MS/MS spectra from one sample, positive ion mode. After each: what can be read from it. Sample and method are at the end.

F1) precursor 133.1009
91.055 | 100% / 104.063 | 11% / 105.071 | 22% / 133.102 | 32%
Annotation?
Composition C10H13+; not identified further. Possibly formed in the source. tR 193 s.
Annotated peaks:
91.055 C7H7+ (loss of C3H6)
104.063 C8H8+•
105.071 C8H9+ (loss of C2H4)
133.102 C10H13+ precursor

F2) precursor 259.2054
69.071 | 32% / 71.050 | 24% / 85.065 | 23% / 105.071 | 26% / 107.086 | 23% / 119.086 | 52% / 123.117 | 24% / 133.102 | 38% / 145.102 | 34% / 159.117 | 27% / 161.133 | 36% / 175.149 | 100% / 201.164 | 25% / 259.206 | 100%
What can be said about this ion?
Composition C18H27O+; not identified further. Likely class: Prenol lipids. tR 195 s.
Annotated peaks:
69.071 C5H9+
71.050 C4H7O+
85.065 C5H9O+
105.071 C8H9+
107.086 C8H11+
119.086 C9H11+
123.117 C9H15+
133.102 C10H13+
145.102 C11H13+
159.117 C12H15+
161.133 C12H17+ (loss of C6H10O)
175.149 C13H19+ (loss of C5H8O)
201.164 C15H21+ (loss of C3H6O)
259.206 C18H27O+ precursor

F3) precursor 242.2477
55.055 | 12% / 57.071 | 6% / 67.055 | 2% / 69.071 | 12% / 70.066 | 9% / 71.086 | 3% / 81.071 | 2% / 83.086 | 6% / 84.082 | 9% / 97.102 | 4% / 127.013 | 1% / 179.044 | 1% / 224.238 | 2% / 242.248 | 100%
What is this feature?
Likely formula C15H31NO ([M+H]+, ion C15H32NO+). tR 202 s.
Annotated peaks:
55.055 C4H7+
57.071 C4H9+
67.055 C5H7+
69.071 C5H9+
70.066 C4H8N+
71.086 C5H11+
81.071 C6H9+
83.086 C6H11+
84.082 C5H10N+
97.102 C7H13+
224.238 C15H30N+ (loss of H2O)
242.248 C15H32NO+ precursor

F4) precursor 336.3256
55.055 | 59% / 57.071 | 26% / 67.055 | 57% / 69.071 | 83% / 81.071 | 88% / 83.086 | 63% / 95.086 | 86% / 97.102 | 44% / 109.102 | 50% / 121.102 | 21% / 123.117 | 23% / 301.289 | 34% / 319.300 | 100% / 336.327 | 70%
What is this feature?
Composition C22H42NO+; not identified further. tR 205 s.
Annotated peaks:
55.055 C4H7+
57.071 C4H9+
67.055 C5H7+
69.071 C5H9+
81.071 C6H9+
83.086 C6H11+
95.086 C7H11+
97.102 C7H13+
109.102 C8H13+
121.102 C9H13+
123.117 C9H15+
319.300 C22H39O+ (loss of NH3)
336.327 C22H42NO+ precursor

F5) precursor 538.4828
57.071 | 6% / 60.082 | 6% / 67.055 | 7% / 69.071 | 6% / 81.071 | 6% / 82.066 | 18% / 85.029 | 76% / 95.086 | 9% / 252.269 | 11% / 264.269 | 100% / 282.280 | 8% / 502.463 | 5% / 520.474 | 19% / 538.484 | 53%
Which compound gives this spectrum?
Lipid: CAR 26:1 (C33H63NO4, [M+H]+). The chain is known only by its carbons and double bonds. tR 210 s.
Annotated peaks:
57.071 C4H9+
60.082 C3H10N+
67.055 C5H7+
69.071 C5H9+
81.071 C6H9+
82.066 C5H8N+
85.029 C4H5O2+
95.086 C7H11+
252.269 C17H34N+
264.269 C18H34N+
282.280 C18H36NO+
502.463 C33H60NO2+ (loss of 2 H2O)
520.474 C33H62NO3+ (loss of H2O)
538.484 C33H64NO4+ precursor

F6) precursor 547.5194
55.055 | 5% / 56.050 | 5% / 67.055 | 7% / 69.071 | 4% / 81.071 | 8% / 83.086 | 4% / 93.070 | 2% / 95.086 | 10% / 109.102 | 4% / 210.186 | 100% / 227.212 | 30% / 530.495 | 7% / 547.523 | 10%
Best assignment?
Ion formula probably C35H67N2O2+. tR 216 s.
Annotated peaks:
55.055 C4H7+
56.050 C3H6N+
67.055 C5H7+
69.071 C5H9+
81.071 C6H9+
83.086 C6H11+
95.086 C7H11+
210.186 C13H24NO+
227.212 C13H27N2O+
530.495 C35H64NO2+ (loss of NH3)
547.523 C35H67N2O2+ precursor

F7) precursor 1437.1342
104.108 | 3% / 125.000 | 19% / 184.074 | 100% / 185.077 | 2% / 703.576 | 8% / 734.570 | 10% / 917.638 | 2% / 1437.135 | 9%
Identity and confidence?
No annotation. tR 224 s.

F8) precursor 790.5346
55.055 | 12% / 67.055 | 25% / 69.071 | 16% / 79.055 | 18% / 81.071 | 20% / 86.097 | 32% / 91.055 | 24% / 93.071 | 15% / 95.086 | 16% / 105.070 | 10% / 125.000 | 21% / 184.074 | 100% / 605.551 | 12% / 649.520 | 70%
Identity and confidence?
Composition C45H77NO8P+; not identified further. Likely class: Glycerophospholipids. tR 226 s.
Annotated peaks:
55.055 C4H7+
67.055 C5H7+
69.071 C5H9+
79.055 C6H7+
81.071 C6H9+
86.097 C5H12N+
91.055 C7H7+
93.071 C7H9+
95.086 C7H11+
105.070 C8H9+
125.000 C2H6O4P+
184.074 C5H15NO4P+
605.551 C39H73O4+

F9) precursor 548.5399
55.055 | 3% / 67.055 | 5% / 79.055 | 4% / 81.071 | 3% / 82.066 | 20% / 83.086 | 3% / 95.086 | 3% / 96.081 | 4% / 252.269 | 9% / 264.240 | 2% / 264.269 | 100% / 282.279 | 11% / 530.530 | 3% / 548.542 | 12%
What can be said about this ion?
Composition C36H70NO2+; not identified further. Likely class: Sphingolipids. tR 263 s.
Annotated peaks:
67.055 C5H7+
79.055 C6H7+
82.066 C5H8N+
96.081 C6H10N+
264.269 C18H34N+
548.542 C36H70NO2+ precursor

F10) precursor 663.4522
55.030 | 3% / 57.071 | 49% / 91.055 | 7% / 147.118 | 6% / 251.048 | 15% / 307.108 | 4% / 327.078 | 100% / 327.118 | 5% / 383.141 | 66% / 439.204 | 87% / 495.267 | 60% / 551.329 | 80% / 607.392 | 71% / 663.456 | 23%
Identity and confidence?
Unknown. tR 312 s.

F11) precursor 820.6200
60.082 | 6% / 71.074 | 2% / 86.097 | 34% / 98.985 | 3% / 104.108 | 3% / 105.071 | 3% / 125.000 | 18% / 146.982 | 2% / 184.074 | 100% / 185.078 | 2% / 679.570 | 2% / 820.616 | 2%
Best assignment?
Likely formula C48H86NO7P ([M+H]+, ion C48H87NO7P+). tR 326 s.
Annotated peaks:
60.082 C3H10N+
86.097 C5H12N+
125.000 C2H6O4P+
184.074 C5H15NO4P+

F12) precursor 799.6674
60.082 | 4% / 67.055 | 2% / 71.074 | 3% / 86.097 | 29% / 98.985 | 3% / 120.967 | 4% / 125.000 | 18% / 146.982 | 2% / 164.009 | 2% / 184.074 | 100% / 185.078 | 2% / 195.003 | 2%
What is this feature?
Composition C46H92N2O6P+; not identified further. tR 335 s.
Annotated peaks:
60.082 C3H10N+
86.097 C5H12N+
125.000 C2H6O4P+
184.074 C5H15NO4P+

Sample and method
Organism or sample type: Mus musculus
Mass spectrometer: Q Exactive Plus
Run details: method: C8 reverse phase, positive polarity, ddMS2, Q Exactive Plus; latitude and longitude as deposited: 35.19 N, 97.44 W; health: influenza; material: lung tissue; treatment: influenza A virus infection; extract: methanol-water then dichloromethane-methanol
Dataset: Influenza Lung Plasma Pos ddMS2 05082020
